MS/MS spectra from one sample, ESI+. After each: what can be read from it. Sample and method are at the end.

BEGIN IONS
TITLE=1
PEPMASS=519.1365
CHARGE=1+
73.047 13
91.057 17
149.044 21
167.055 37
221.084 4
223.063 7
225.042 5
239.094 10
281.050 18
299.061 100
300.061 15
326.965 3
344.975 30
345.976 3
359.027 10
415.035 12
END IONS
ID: Unknown. Retention time: 2.7 min.

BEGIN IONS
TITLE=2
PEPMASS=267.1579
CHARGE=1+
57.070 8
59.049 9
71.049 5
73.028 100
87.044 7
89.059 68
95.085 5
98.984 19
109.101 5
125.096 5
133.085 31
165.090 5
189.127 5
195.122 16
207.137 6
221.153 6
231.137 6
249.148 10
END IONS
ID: Ion formula C15H23O4+; adduct and structure open. (p = 1.00). Retention time: 2.7 min.
Peak assignments: 57.070 = C4H9+; 59.049 = C3H7O+; 71.049 = C4H7O+; 73.028 = C3H5O2+; 87.044 = C4H7O2+; 95.085 = C7H11+; 109.101 = C8H13+; 125.096 = C8H13O+; 165.090 = C10H13O2+; 189.127 = C13H17O+; 207.137 = C13H19O2+; 221.153 = C14H21O2+; 231.137 = C15H19O2+; 249.148 = C15H21O3+

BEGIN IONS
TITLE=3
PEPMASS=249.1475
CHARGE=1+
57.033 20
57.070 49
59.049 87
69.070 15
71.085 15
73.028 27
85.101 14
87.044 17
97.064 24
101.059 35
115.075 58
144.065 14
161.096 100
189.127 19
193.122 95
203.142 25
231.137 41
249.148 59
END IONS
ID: Ion formula C15H21O3+; adduct and structure open. (p = 1.00). Retention time: 2.7 min.
Peak assignments: 57.033 = C3H5O+; 57.070 = C4H9+; 59.049 = C3H7O+; 69.070 = C5H9+; 71.085 = C5H11+; 73.028 = C3H5O2+; 85.101 = C6H13+; 87.044 = C4H7O2+; 97.064 = C6H9O+; 101.059 = C5H9O2+; 115.075 = C6H11O2+; 161.096 = C11H13O+; 189.127 = C13H17O+; 193.122 = C12H17O2+; 203.142 = C14H19O+; 231.137 = C15H19O2+; 249.148 = precursor

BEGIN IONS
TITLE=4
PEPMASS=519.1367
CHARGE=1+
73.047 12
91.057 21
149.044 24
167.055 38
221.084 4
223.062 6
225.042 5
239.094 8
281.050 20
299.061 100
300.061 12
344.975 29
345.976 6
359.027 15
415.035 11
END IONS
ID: Not annotated. Retention time: 2.7 min.

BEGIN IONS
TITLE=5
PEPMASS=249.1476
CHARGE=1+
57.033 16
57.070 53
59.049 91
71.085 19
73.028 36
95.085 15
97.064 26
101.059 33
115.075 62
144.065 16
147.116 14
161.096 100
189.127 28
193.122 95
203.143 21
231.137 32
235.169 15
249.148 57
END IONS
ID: Ion formula C15H21O3+; adduct and structure open. (p = 1.00). Retention time: 2.7 min.
Peak assignments: 57.033 = C3H5O+; 57.070 = C4H9+; 59.049 = C3H7O+; 71.085 = C5H11+; 73.028 = C3H5O2+; 95.085 = C7H11+; 97.064 = C6H9O+; 101.059 = C5H9O2+; 115.075 = C6H11O2+; 147.116 = C11H15+; 161.096 = C11H13O+; 189.127 = C13H17O+; 193.122 = C12H17O2+; 203.143 = C14H19O+; 231.137 = C15H19O2+; 249.148 = precursor

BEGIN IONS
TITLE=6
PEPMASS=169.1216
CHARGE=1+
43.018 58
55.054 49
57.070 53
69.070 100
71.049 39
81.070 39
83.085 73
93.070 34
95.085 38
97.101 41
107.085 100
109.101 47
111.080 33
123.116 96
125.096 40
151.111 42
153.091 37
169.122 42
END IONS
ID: C10H17O2+; most likely C10H16O2 as [M+H]+. No structure assigned. (p = 0.99). Retention time: 2.7 min.
Peak assignments: 43.018 = C2H3O+; 55.054 = C4H7+; 57.070 = C4H9+; 69.070 = C5H9+; 71.049 = C4H7O+; 81.070 = C6H9+; 83.085 = C6H11+; 93.070 = C7H9+; 95.085 = C7H11+; 97.101 = C7H13+; 107.085 = C8H11+; 109.101 = C8H13+; 111.080 = C7H11O+; 123.116 = C9H15+; 125.096 = C8H13O+; 151.111 = C10H15O+; 153.091 = C9H13O2+; 169.122 = precursor

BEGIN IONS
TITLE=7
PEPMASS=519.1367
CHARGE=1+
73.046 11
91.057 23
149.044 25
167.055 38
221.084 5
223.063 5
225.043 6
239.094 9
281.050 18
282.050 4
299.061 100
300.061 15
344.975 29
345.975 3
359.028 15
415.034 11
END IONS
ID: No confident match or formula. Retention time: 2.7 min.

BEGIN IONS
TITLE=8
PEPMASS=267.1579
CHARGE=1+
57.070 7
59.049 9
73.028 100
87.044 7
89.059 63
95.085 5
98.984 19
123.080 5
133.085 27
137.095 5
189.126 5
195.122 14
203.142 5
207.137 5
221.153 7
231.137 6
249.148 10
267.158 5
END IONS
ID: Ion formula C15H23O4+; adduct and structure open. (p = 1.00). Retention time: 2.7 min.
Peak assignments: 57.070 = C4H9+; 59.049 = C3H7O+; 73.028 = C3H5O2+; 87.044 = C4H7O2+; 95.085 = C7H11+; 123.080 = C8H11O+; 137.095 = C9H13O+; 189.126 = C13H17O+; 203.142 = C14H19O+; 207.137 = C13H19O2+; 221.153 = C14H21O2+; 231.137 = C15H19O2+; 249.148 = C15H21O3+; 267.158 = precursor

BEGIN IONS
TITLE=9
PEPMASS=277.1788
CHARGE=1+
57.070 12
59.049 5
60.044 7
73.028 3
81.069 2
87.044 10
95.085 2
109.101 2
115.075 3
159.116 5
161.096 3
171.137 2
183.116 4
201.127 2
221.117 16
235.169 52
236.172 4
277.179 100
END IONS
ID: Ion formula C17H25O3+; adduct and structure open. (p = 0.99). Retention time: 2.7 min.
Peak assignments: 57.070 = C4H9+; 59.049 = C3H7O+; 73.028 = C3H5O2+; 87.044 = C4H7O2+; 109.101 = C8H13+; 115.075 = C6H11O2+; 159.116 = C12H15+; 161.096 = C11H13O+; 171.137 = C10H19O2+; 183.116 = C14H15+; 221.117 = C13H17O3+; 235.169 = C15H23O2+; 277.179 = precursor

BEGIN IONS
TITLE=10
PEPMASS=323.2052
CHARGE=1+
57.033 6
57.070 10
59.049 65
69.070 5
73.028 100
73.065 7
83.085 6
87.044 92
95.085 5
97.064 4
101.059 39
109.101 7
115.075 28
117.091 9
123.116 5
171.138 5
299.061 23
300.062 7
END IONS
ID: C15H31O7+; most likely C15H30O7 as [M+H]+. No structure assigned. (p = 0.93). Retention time: 2.6 min.
Peak assignments: 57.033 = C3H5O+; 57.070 = C4H9+; 59.049 = C3H7O+; 69.070 = C5H9+; 73.028 = C3H5O2+; 73.065 = C4H9O+; 83.085 = C6H11+; 87.044 = C4H7O2+; 95.085 = C7H11+; 97.064 = C6H9O+; 101.059 = C5H9O2+; 109.101 = C8H13+; 115.075 = C6H11O2+; 117.091 = C6H13O2+; 123.116 = C9H15+; 171.138 = C10H19O2+

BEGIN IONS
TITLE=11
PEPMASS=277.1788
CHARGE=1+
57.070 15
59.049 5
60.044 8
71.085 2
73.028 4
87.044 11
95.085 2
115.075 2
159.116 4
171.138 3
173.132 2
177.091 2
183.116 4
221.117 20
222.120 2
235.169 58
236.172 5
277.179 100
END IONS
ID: Ion formula C17H25O3+; adduct and structure open. (p = 0.99). Retention time: 2.7 min.
Peak assignments: 57.070 = C4H9+; 59.049 = C3H7O+; 73.028 = C3H5O2+; 87.044 = C4H7O2+; 115.075 = C6H11O2+; 159.116 = C12H15+; 171.138 = C10H19O2+; 177.091 = C11H13O2+; 183.116 = C14H15+; 221.117 = C13H17O3+; 235.169 = C15H23O2+; 277.179 = precursor

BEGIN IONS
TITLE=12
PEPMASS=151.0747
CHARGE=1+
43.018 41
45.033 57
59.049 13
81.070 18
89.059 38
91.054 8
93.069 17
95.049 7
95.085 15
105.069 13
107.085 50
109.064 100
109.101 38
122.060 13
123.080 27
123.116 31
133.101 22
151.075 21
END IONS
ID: Ion formula C9H11O2+; adduct and structure open. (p = 1.00). Retention time: 2.7 min.
Peak assignments: 43.018 = C2H3O+; 45.033 = C2H5O+; 59.049 = C3H7O+; 81.070 = C6H9+; 91.054 = C7H7+; 93.069 = C7H9+; 95.049 = C6H7O+; 95.085 = C7H11+; 105.069 = C8H9+; 107.085 = C8H11+; 109.064 = C7H9O+; 123.080 = C8H11O+; 151.075 = precursor

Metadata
Species: Archangium primigenium
Acquired on: Orbitrap Fusion
Run details: method: Orbitrap Fusion
Data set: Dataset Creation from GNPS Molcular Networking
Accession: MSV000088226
